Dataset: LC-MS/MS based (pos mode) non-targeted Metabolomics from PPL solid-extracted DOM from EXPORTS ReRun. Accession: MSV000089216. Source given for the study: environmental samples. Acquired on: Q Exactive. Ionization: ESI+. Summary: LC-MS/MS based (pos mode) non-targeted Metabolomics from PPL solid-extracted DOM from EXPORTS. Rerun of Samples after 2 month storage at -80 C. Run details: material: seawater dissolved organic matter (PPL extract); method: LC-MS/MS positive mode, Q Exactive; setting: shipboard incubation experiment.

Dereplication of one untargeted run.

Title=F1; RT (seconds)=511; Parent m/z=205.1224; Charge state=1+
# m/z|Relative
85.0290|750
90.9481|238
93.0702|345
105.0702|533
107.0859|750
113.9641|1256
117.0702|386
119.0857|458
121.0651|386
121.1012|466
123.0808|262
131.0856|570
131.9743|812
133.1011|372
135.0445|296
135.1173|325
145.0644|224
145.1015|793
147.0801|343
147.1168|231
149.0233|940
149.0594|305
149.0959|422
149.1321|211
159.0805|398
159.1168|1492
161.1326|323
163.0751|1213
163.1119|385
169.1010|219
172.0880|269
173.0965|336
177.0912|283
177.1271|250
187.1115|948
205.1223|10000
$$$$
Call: The ion is C13H17O2+.
Assigned peaks: 85.0290 C4H5O2+ (C9H12 lost); 93.0702 C7H9+ (C6H8O2 lost); 105.0702 C8H9+ (C5H8O2 lost); 107.0859 C8H11+ (C5H6O2 lost); 117.0702 C9H9+ (C4H8O2 lost); 119.0857 C9H11+ (C4H6O2 lost); 121.0651 C8H9O+ (C5H8O lost); 121.1012 C9H13+ (C4H4O2 lost); 123.0808 C8H11O+ (C5H6O lost); 131.0856 C10H11+ (C3H6O2 lost); 133.1011 C10H13+ (C3H4O2 lost); 135.0445 C8H7O2+ (C5H10 lost); 135.1173 C10H15+ (C3H2O2 lost); 145.0644 C10H9O+ (C3H8O lost); 145.1015 C11H13+ (C2H4O2 lost); 147.0801 C10H11O+ (C3H6O lost); 147.1168 C11H15+ (C2H2O2 lost); 149.0594 C9H9O2+ (C4H8 lost); 149.0959 C10H13O+ (C3H4O lost); 149.1321 C11H17+ (C2O2 lost); 159.0805 C11H11O+ (C2H6O lost); 159.1168 C12H15+ (CH2O2 lost); 161.1326 C12H17+ (CO2 lost); 163.0751 C10H11O2+ (C3H6 lost); 163.1119 C11H15O+ (C2H2O lost); 169.1010 C13H13+ (2 H2O lost); 172.0880 C12H12O+•; 173.0965 C12H13O+ (CH4O lost); 177.0912 C11H13O2+ (C2H4 lost); 177.1271 C12H17O+ (CO lost); 187.1115 C13H15O+ (H2O lost); 205.1223 C13H17O2+ (precursor)

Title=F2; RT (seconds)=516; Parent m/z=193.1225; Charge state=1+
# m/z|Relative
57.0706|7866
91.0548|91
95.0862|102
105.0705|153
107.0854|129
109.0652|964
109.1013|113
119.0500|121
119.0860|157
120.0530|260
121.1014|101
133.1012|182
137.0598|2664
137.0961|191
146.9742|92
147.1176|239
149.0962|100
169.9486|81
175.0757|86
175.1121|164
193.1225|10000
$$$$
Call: Ion C12H17O2+, likely [M+H]+ of C12H16O2; structure open. Likely class: Benzene and substituted derivatives.
Assigned peaks: 57.0706 C4H9+ (C8H8O2 lost); 109.0652 C7H9O+ (C5H8O lost); 137.0598 C8H9O2+ (C4H8 lost); 193.1225 C12H17O2+ (precursor)
Possible structures for C12H16O2 [M+H]+ (probability): 3-tert-butyl-4-methoxybenzaldehyde, COc1ccc(C=O)cc1C(C)(C)C, p=0.10; 5-tert-butyl-2-methoxybenzaldehyde, COc1ccc(C(C)(C)C)cc1C=O, p=0.05; something else, p=0.85

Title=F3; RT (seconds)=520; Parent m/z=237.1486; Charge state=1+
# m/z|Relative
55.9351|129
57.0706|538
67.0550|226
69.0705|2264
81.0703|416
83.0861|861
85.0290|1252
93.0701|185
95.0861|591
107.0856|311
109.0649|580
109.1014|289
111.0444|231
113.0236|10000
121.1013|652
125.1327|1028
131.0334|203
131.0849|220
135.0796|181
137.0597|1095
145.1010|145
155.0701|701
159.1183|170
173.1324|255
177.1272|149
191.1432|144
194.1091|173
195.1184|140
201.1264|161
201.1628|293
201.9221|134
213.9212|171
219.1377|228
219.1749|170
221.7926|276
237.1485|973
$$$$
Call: The ion is C14H21O3+.
Assigned peaks: 57.0706 C4H9+ (C10H12O3 lost); 69.0705 C5H9+ (C9H12O3 lost); 81.0703 C6H9+ (C8H12O3 lost); 83.0861 C6H11+ (C8H10O3 lost); 85.0290 C4H5O2+ (C10H16O lost); 95.0861 C7H11+ (C7H10O3 lost); 109.0649 C7H9O+ (C7H12O2 lost); 113.0236 C5H5O3+ (C9H16 lost); 121.1013 C9H13+ (C5H8O3 lost); 125.1327 C9H17+ (C5H4O3 lost); 137.0597 C8H9O2+ (C6H12O lost); 155.0701 C8H11O3+ (C6H10 lost); 237.1485 C14H21O3+ (precursor)

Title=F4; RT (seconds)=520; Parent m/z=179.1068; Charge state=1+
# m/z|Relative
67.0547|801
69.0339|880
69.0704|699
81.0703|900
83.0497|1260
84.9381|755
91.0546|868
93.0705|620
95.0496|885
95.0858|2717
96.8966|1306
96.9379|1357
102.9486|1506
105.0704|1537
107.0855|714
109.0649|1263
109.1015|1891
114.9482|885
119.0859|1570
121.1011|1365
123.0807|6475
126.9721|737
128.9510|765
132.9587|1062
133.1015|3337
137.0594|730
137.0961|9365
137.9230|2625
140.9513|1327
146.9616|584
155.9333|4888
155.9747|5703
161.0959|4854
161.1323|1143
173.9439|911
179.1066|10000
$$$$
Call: The ion is C11H15O2+.
Assigned peaks: 67.0547 C5H7+ (C6H8O2 lost); 69.0339 C4H5O+ (C7H10O lost); 69.0704 C5H9+ (C6H6O2 lost); 81.0703 C6H9+ (C5H6O2 lost); 83.0497 C5H7O+ (C6H8O lost); 91.0546 C7H7+ (C4H8O2 lost); 93.0705 C7H9+ (C4H6O2 lost); 95.0496 C6H7O+ (C5H8O lost); 95.0858 C7H11+ (C4H4O2 lost); 105.0704 C8H9+ (C3H6O2 lost); 107.0855 C8H11+ (C3H4O2 lost); 109.0649 C7H9O+ (C4H6O lost); 109.1015 C8H13+ (C3H2O2 lost); 119.0859 C9H11+ (C2H4O2 lost); 121.1011 C9H13+ (C2H2O2 lost); 123.0807 C8H11O+ (C3H4O lost); 133.1015 C10H13+ (CH2O2 lost); 137.0594 C8H9O2+ (C3H6 lost); 137.0961 C9H13O+ (C2H2O lost); 161.0959 C11H13O+ (H2O lost); 179.1066 C11H15O2+ (precursor)

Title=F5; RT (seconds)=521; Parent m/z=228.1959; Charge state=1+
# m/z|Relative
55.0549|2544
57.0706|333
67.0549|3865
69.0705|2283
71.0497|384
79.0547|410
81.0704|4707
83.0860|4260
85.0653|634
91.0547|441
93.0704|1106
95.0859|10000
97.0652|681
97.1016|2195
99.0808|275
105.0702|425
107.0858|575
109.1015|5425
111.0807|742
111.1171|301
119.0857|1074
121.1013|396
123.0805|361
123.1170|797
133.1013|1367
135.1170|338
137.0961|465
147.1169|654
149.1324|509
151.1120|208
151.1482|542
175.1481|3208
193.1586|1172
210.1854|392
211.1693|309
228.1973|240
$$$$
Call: The ion is C13H26NO2+. Likely class: Fatty Acyls.
Assigned peaks: 55.0549 C4H7+ (C9H19NO2 lost); 67.0549 C5H7+ (C8H19NO2 lost); 69.0705 C5H9+ (C8H17NO2 lost); 79.0547 C6H7+ (C7H19NO2 lost); 81.0704 C6H9+ (C7H17NO2 lost); 83.0860 C6H11+ (C7H15NO2 lost); 85.0653 C5H9O+ (C8H17NO lost); 91.0547 C7H7+ (C6H19NO2 lost); 93.0704 C7H9+ (C6H17NO2 lost); 95.0859 C7H11+ (C6H15NO2 lost); 97.0652 C6H9O+ (C7H17NO lost); 97.1016 C7H13+ (C6H13NO2 lost); 105.0702 C8H9+ (C5H17NO2 lost); 107.0858 C8H11+ (C5H15NO2 lost); 109.1015 C8H13+ (C5H13NO2 lost); 111.0807 C7H11O+ (C6H15NO lost); 119.0857 C9H11+ (C4H15NO2 lost); 123.1170 C9H15+ (C4H11NO2 lost); 133.1013 C10H13+ (C3H13NO2 lost); 147.1169 C11H15+ (C2H11NO2 lost); 149.1324 C11H17+ (C2H9NO2 lost); 151.1482 C11H19+ (C2H7NO2 lost); 175.1481 C13H19+ (2 H2O + NH3 lost); 193.1586 C13H21O+ (H2O + NH3 lost); 228.1973 C13H26NO2+ (precursor)

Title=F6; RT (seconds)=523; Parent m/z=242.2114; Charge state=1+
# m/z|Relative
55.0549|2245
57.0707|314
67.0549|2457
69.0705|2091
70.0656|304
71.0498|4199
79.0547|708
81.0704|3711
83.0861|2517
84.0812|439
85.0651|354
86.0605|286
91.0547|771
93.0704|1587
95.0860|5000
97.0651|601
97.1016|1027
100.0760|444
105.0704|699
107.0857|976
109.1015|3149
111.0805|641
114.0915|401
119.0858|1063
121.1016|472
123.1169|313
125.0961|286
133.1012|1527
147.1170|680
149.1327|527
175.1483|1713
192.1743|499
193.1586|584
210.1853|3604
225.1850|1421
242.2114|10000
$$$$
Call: The ion is C14H28NO2+.
Assigned peaks: 55.0549 C4H7+ (C10H21NO2 lost); 57.0707 C4H9+ (C10H19NO2 lost); 67.0549 C5H7+ (C9H21NO2 lost); 69.0705 C5H9+ (C9H19NO2 lost); 70.0656 C4H8N+ (C10H20O2 lost); 71.0498 C4H7O+ (C10H21NO lost); 79.0547 C6H7+ (C8H21NO2 lost); 81.0704 C6H9+ (C8H19NO2 lost); 83.0861 C6H11+ (C8H17NO2 lost); 84.0812 C5H10N+ (C9H18O2 lost); 85.0651 C5H9O+ (C9H19NO lost); 86.0605 C4H8NO+ (C10H20O lost); 91.0547 C7H7+ (C7H21NO2 lost); 93.0704 C7H9+ (C7H19NO2 lost); 95.0860 C7H11+ (C7H17NO2 lost); 97.0651 C6H9O+ (C8H19NO lost); 97.1016 C7H13+ (C7H15NO2 lost); 100.0760 C5H10NO+ (C9H18O lost); 105.0704 C8H9+ (C6H19NO2 lost); 107.0857 C8H11+ (C6H17NO2 lost); 109.1015 C8H13+ (C6H15NO2 lost); 111.0805 C7H11O+ (C7H17NO lost); 114.0915 C6H12NO+ (C8H16O lost); 119.0858 C9H11+ (C5H17NO2 lost); 121.1016 C9H13+ (C5H15NO2 lost); 123.1169 C9H15+ (C5H13NO2 lost); 125.0961 C8H13O+ (C6H15NO lost); 133.1012 C10H13+ (C4H15NO2 lost); 147.1170 C11H15+ (C3H13NO2 lost); 149.1327 C11H17+ (C3H11NO2 lost); 175.1483 C13H19+ (CH9NO2 lost); 193.1586 C13H21O+ (CH7NO lost); 210.1853 C13H24NO+ (CH4O lost); 225.1850 C14H25O2+ (NH3 lost); 242.2114 C14H28NO2+ (precursor)

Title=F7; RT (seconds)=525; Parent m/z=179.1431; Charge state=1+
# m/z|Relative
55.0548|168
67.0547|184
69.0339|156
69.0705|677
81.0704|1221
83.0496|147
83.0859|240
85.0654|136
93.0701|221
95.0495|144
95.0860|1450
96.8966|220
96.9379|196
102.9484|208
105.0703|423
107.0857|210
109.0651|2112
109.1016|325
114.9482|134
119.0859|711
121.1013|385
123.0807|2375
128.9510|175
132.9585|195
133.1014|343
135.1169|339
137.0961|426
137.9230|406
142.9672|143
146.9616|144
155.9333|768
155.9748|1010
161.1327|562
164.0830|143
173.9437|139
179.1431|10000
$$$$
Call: The ion is C12H19O+.
Assigned peaks: 55.0548 C4H7+ (C8H12O lost); 67.0547 C5H7+ (C7H12O lost); 69.0339 C4H5O+ (C8H14 lost); 69.0705 C5H9+ (C7H10O lost); 81.0704 C6H9+ (C6H10O lost); 83.0496 C5H7O+ (C7H12 lost); 83.0859 C6H11+ (C6H8O lost); 85.0654 C5H9O+ (C7H10 lost); 93.0701 C7H9+ (C5H10O lost); 95.0495 C6H7O+ (C6H12 lost); 95.0860 C7H11+ (C5H8O lost); 105.0703 C8H9+ (C4H10O lost); 107.0857 C8H11+ (C4H8O lost); 109.0651 C7H9O+ (C5H10 lost); 109.1016 C8H13+ (C4H6O lost); 119.0859 C9H11+ (C3H8O lost); 121.1013 C9H13+ (C3H6O lost); 123.0807 C8H11O+ (C4H8 lost); 133.1014 C10H13+ (C2H6O lost); 135.1169 C10H15+ (C2H4O lost); 137.0961 C9H13O+ (C3H6 lost); 161.1327 C12H17+ (H2O lost); 179.1431 C12H19O+ (precursor)

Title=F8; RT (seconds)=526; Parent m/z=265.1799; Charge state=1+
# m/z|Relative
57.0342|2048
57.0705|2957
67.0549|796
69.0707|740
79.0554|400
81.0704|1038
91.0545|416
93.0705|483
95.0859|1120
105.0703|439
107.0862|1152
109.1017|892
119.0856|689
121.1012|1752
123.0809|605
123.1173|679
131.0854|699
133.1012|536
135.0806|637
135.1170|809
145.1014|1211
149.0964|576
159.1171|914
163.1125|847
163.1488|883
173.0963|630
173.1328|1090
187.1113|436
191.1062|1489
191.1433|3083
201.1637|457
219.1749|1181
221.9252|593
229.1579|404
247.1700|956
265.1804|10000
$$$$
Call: The ion is C16H25O3+.
Assigned peaks: 57.0342 C3H5O+; 57.0705 C4H9+; 67.0549 C5H7+ (C11H18O3 lost); 69.0707 C5H9+ (C11H16O3 lost); 79.0554 C6H7+ (C10H18O3 lost); 81.0704 C6H9+ (C10H16O3 lost); 91.0545 C7H7+ (C9H18O3 lost); 93.0705 C7H9+ (C9H16O3 lost); 95.0859 C7H11+ (C9H14O3 lost); 105.0703 C8H9+ (C8H16O3 lost); 107.0862 C8H11+ (C8H14O3 lost); 109.1017 C8H13+ (C8H12O3 lost); 119.0856 C9H11+ (C7H14O3 lost); 121.1012 C9H13+ (C7H12O3 lost); 123.0809 C8H11O+ (C8H14O2 lost); 123.1173 C9H15+ (C7H10O3 lost); 131.0854 C10H11+ (C6H14O3 lost); 133.1012 C10H13+ (C6H12O3 lost); 135.0806 C9H11O+ (C7H14O2 lost); 135.1170 C10H15+ (C6H10O3 lost); 145.1014 C11H13+ (C5H12O3 lost); 149.0964 C10H13O+ (C6H12O2 lost); 159.1171 C12H15+ (C4H10O3 lost); 163.1125 C11H15O+ (C5H10O2 lost); 163.1488 C12H19+ (C4H6O3 lost); 173.1328 C13H17+ (C3H8O3 lost); 191.1433 C13H19O+ (C3H6O2 lost); 201.1637 C15H21+ (CH2O2 + H2O lost); 219.1749 C15H23O+ (CH2O2 lost); 247.1700 C16H23O2+ (H2O lost); 265.1804 C16H25O3+ (precursor)
